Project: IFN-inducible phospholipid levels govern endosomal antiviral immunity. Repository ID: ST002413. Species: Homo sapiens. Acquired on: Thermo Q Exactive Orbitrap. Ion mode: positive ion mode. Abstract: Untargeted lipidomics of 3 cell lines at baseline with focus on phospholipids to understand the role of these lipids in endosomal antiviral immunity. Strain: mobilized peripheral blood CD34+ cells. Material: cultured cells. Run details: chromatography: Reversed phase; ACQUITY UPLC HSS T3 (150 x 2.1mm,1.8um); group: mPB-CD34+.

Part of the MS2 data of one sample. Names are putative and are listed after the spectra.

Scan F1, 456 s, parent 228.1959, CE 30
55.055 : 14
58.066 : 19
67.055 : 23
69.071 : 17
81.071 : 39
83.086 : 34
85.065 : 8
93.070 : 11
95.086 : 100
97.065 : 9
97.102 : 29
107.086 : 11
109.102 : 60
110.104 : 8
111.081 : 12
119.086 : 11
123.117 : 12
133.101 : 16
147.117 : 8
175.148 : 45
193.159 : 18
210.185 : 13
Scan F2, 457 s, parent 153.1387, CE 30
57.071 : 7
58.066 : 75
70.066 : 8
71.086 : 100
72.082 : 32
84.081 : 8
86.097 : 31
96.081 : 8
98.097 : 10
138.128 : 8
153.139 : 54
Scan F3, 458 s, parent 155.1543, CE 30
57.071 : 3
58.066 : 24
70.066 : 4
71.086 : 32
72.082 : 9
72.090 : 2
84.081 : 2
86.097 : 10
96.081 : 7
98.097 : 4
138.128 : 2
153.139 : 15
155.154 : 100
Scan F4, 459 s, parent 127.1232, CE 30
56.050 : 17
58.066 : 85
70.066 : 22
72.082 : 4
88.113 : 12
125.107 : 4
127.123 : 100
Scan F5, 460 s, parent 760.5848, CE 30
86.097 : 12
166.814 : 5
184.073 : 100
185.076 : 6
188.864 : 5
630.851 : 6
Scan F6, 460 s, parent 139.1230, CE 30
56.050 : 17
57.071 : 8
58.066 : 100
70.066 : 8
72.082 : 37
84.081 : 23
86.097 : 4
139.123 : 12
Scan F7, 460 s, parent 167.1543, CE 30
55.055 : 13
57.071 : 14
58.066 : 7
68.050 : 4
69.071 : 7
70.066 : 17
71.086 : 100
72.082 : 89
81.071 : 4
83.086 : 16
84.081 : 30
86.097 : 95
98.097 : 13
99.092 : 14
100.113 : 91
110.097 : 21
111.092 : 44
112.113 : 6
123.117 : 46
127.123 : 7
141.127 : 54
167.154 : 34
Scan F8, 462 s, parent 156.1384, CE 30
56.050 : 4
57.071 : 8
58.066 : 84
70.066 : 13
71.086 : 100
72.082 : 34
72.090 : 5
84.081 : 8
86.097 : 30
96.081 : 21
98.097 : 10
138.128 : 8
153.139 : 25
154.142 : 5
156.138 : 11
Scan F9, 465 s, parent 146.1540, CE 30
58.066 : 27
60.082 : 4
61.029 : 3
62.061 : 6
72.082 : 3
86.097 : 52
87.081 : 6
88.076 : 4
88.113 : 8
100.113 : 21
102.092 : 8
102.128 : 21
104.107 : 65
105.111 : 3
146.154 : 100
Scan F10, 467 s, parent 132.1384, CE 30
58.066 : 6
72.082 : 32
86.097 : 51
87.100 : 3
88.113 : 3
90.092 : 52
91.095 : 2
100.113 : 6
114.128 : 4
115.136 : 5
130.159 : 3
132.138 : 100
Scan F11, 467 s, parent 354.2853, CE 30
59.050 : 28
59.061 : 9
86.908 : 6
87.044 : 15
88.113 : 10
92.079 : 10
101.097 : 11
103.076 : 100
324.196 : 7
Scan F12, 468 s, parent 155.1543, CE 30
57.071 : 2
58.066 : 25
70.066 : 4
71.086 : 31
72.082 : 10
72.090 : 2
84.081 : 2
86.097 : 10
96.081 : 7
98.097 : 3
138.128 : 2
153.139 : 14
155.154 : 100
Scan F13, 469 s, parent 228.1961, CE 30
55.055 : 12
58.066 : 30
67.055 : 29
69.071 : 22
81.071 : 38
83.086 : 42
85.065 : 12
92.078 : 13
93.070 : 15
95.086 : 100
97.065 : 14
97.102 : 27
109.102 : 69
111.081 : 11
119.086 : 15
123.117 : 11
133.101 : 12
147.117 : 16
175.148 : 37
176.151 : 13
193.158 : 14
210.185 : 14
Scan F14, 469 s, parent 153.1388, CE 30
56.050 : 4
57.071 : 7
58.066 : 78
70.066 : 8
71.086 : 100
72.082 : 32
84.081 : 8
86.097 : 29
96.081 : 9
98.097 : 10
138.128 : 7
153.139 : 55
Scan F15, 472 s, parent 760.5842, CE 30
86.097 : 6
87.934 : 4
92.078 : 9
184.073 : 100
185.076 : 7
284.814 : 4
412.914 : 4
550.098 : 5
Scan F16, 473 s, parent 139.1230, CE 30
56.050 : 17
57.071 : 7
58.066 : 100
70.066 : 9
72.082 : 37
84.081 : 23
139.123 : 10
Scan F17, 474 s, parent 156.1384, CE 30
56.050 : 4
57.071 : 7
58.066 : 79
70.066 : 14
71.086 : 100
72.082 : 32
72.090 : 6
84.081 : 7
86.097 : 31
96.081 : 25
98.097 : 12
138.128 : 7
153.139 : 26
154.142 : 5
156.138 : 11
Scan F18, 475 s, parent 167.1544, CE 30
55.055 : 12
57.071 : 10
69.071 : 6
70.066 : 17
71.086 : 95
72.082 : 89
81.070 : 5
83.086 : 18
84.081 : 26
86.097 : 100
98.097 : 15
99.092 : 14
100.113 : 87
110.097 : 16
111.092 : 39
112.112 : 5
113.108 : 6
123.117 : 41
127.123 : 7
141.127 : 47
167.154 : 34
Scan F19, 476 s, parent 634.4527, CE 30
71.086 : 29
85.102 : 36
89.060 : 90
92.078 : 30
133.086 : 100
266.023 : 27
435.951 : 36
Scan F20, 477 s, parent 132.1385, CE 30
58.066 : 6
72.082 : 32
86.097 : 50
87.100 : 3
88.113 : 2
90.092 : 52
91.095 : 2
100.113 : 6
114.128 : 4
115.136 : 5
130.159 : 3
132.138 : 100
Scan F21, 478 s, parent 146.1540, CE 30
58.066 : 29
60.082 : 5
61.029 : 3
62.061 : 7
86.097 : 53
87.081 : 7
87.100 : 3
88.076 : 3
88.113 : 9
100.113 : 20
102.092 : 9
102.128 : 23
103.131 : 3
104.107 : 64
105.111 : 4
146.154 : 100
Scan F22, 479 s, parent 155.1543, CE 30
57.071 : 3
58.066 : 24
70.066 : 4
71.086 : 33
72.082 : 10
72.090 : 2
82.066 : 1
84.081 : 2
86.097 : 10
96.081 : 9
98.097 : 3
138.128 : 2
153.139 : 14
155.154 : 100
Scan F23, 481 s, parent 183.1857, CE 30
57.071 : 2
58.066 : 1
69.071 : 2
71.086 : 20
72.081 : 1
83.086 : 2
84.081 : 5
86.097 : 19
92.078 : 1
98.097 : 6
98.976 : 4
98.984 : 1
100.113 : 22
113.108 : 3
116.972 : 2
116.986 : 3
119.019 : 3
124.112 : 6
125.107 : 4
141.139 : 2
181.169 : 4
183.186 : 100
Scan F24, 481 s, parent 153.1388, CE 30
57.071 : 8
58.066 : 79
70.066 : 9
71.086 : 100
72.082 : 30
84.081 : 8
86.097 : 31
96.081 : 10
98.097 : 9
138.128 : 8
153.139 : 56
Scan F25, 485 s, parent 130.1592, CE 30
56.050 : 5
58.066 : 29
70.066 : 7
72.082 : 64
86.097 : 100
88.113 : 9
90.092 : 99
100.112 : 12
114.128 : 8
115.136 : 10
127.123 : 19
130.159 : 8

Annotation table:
F1 (228.1959): The ion is C13H26NO2+.
F2 (153.1387): The ion is C9H17N2+.
F3 (155.1543): The ion is C9H19N2+.
F4 (127.1232): Peaks explained: 70.066 C4H8N+, 58.066 C3H8N+, 56.050 C3H6N+. C7H15N2+; most likely C7H14N2 as [M+H]+. No structure assigned. (p = 0.71)
F5 (760.5848): Level 3: PC 34:1 | C42H82NO8P | [M+H]+.
F6 (139.1230): The ion is C8H15N2+. (p = 1.00)
F7 (167.1543): The ion is C10H19N2+. (p = 0.93)
F8 (156.1384): C9H18NO+; most likely C9H17NO as [M+H]+. No structure assigned.
F9 (146.1540): The ion is C8H20NO+.
F10 (132.1384): The ion is C7H18NO+.
F11 (354.2853): C17H40NO6+; most likely C17H36O6 as [M+NH4]+. No structure assigned.
Candidates for C17H36O6 [M+NH4]+, with the chance of each: CCCCOCCOCCOCOCCOCCOCCCC 0.40; none of these 0.60
F12 (155.1543): Fragments: 86.097 C5H12N+, 72.082 C4H10N+, 71.086 C5H11+, 58.066 C3H8N+. The ion is C9H19N2+. (p = 0.98)
F13 (228.1961): The ion is C13H26NO2+.
F14 (153.1388): Peaks explained: 86.097 C5H12N+, 72.082 C4H10N+, 71.086 C5H11+, 58.066 C3H8N+. The ion is C9H17N2+. (p = 0.99)
F15 (760.5842): Fragments are those of a phosphatidylcholine. Mass fits PC 34:1, C42H82NO8P, as [M+H]+.
F16 (139.1230): The ion is C8H15N2+.
F17 (156.1384): C9H18NO+; most likely C9H17NO as [M+H]+. No structure assigned.
F18 (167.1544): The ion is C10H19N2+.
F19 (634.4527): Nonoxynol-9, CCCCCCCCCc1ccc(OCCOCCOCCOCCOCCOCCOCCOCCOCCO)cc1 or a close isomer (C33H60O10, [M+NH4]+). (p = 0.93).
Candidates for C33H60O10 [M+NH4]+, with the chance of each: Nonoxynol-9, CCCCCCCCCc1ccc(OCCOCCOCCOCCOCCOCCOCCOCCOCCO)cc1 0.35; CCCCCCCCCC(O)(COCCOCCOCCOCCOCCOCCOCCOCCO)c1ccccc1 0.03; none of these 0.62
F20 (132.1385): The ion is C7H18NO+.
F21 (146.1540): The ion is C8H20NO+.
F22 (155.1543): The ion is C9H19N2+. (p = 0.98)
F23 (183.1857): The ion is C11H23N2+.
F24 (153.1388): The ion is C9H17N2+.
F25 (130.1592): The ion is C8H20N+. (p = 0.95).
Candidates for C8H20N [M]+, with the chance of each: diethyl-methyl-propylazanium, CCC[N+](C)(CC)CC 0.06; Tetraethylammonium, CC[N+](CC)(CC)CC 0.04; none of these 0.90
